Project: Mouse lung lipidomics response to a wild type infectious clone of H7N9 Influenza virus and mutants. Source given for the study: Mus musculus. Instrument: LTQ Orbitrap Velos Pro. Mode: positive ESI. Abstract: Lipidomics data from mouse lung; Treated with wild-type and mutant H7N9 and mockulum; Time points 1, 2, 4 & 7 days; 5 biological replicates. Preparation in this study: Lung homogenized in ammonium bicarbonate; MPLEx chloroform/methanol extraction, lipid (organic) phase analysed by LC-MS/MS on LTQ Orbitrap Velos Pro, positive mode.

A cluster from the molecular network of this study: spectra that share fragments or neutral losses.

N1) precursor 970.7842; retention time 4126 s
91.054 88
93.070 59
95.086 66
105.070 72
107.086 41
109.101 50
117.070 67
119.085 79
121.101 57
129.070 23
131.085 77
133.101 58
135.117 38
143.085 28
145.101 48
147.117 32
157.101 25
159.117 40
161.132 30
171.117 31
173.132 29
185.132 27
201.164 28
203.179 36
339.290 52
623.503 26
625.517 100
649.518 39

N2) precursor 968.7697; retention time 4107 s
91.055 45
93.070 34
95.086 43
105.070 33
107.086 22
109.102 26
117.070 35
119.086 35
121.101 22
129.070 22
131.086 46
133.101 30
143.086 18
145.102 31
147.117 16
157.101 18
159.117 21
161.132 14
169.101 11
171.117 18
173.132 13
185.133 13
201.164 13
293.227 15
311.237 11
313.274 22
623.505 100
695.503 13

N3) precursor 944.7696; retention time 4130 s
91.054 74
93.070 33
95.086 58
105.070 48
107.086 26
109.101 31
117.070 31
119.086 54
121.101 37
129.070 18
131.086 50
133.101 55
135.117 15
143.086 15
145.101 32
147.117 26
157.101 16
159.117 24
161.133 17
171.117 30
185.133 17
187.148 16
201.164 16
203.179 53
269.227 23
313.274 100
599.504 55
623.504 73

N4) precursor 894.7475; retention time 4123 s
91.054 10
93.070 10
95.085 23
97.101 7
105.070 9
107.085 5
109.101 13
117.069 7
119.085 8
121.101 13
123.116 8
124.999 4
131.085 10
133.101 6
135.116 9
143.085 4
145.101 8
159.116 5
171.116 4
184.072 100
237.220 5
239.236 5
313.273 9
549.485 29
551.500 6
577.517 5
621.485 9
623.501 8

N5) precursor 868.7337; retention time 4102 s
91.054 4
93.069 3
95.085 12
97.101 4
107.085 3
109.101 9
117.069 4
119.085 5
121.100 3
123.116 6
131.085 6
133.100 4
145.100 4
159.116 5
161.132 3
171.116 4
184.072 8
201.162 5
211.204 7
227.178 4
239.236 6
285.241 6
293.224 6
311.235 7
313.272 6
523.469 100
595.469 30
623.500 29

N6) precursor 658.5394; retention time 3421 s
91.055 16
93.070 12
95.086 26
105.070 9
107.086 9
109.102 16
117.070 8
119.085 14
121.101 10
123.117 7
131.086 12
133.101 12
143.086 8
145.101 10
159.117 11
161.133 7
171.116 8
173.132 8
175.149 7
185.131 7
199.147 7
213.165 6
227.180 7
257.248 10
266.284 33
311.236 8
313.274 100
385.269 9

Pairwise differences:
N2 vs N3: delta m/z 24.000, +C2
N2 vs N6: delta m/z 310.230, +C22H30O
N1 vs N3: delta m/z 26.015, +C2H2
N1 vs N5: delta m/z 102.050, +C8H6
N4 vs N5: delta m/z 26.014, +C2H2

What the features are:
N2: Lipid: TG 60:12 (C63H98O6, [M+NH4]+).
N3: [M+NH4]+ of TG 58:10, C61H98O6 (rule-based lipid annotation).
N6: Composition C41H72NO5+; not identified further. Class: Glycerolipids.
N1: [M+NH4]+ of TG 60:11, C63H100O6 (rule-based lipid annotation). Sum composition; the individual chains are not resolved.
N5: Level 3: TG 52:6 | C55H94O6 | [M+NH4]+. Sum composition; the individual chains are not resolved.
N4: Level 3: TG 54:7 | C57H96O6 | [M+NH4]+. Sum composition; the individual chains are not resolved.
